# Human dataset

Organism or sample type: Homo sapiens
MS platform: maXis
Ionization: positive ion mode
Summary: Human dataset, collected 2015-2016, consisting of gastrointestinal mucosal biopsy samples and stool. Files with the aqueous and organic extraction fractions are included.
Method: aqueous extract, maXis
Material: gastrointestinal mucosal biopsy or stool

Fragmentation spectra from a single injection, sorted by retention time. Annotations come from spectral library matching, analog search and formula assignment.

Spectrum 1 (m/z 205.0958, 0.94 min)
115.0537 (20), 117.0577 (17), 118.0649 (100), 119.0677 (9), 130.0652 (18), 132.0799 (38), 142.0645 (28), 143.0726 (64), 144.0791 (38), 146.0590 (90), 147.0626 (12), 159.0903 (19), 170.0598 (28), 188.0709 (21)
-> Tryptophan, C11H12N2O2, [M+H]+, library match (level 2). SMILES NC(Cc1c[nH]c2ccccc12)C(=O)O

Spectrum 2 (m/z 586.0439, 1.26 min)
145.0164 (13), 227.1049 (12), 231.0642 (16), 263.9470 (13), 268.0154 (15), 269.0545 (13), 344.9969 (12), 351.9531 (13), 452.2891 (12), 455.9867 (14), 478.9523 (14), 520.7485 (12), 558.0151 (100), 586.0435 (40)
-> Unassigned.

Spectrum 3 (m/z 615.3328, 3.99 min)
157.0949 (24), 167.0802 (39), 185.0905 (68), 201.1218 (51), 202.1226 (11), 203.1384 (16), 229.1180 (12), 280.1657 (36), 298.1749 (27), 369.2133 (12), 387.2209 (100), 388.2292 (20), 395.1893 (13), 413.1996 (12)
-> C27H47N6O10+; most likely C27H46N6O10 as [M+H]+. No structure assigned. (p = 0.97)

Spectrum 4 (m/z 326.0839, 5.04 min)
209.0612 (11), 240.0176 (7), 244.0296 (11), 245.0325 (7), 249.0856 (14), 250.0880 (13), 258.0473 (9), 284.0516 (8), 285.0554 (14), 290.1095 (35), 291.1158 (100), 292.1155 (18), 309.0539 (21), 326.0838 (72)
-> Best structure, with high confidence: Midazolam, Cc1ncc2n1-c1ccc(Cl)cc1C(c1ccccc1F)=NC2 (C18H13ClFN3, [M+H]+). (p = 1.00).
Candidates for C18H13ClFN3 [M+H]+, with the chance of each: Midazolam, Cc1ncc2n1-c1ccc(Cl)cc1C(c1ccccc1F)=NC2 1.00; none of these 0.00

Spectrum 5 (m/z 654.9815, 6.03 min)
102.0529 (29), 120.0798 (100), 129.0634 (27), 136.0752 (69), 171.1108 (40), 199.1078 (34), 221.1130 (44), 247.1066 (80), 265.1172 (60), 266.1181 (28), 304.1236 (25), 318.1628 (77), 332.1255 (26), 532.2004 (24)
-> Not annotated.

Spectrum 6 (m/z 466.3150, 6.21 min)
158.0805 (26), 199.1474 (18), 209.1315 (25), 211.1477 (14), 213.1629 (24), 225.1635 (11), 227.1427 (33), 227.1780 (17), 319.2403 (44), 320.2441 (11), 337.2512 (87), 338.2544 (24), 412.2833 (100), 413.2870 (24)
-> Putatively glycocholic acid (C26H43NO6, [M+H]+): CC(CCC(=O)NCC(=O)O)C1CCC2C3C(O)CC4CC(O)CCC4(C)C3CC(O)C12C Ambiguous: glycohyocholic acid (CC(CCC(=O)NCC(=O)O)C1CCC2C3C(O)C(O)C4CC(O)CCC4(C)C3CCC12C) fits too.

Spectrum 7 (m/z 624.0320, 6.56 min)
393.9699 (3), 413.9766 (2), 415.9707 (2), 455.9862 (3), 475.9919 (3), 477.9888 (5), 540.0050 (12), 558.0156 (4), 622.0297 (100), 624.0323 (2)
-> Unknown.

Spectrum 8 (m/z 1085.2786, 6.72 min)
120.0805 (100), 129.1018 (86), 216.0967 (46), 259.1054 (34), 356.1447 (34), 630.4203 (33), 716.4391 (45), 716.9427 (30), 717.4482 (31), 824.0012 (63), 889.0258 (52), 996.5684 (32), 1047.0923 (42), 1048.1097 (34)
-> Unknown.

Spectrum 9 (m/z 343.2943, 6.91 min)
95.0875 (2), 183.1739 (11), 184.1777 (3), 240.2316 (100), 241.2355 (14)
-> Ion formula C19H39N2O3+; adduct and structure open. (p = 1.00)

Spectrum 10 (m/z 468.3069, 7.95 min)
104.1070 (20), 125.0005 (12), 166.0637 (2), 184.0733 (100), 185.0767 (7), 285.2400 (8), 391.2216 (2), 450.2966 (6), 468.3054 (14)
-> Lipid: LPC 14:0 (C22H46NO7P, [M+H]+).

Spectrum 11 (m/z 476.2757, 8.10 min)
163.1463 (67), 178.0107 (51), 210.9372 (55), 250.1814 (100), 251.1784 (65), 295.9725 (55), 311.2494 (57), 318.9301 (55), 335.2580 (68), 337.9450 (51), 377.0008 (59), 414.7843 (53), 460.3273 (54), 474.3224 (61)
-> lysophosphatidylethanolamine; LPE 18:3; C23H42NO7P; [M+H]+.

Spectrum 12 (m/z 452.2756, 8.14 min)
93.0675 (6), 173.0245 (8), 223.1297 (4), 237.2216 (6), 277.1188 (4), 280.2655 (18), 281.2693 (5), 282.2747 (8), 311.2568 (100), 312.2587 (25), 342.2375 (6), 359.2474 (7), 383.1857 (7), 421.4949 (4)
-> Fragments are those of a lysophosphatidylethanolamine. Mass fits LPE 16:1, C21H42NO7P, as [M+H]+.
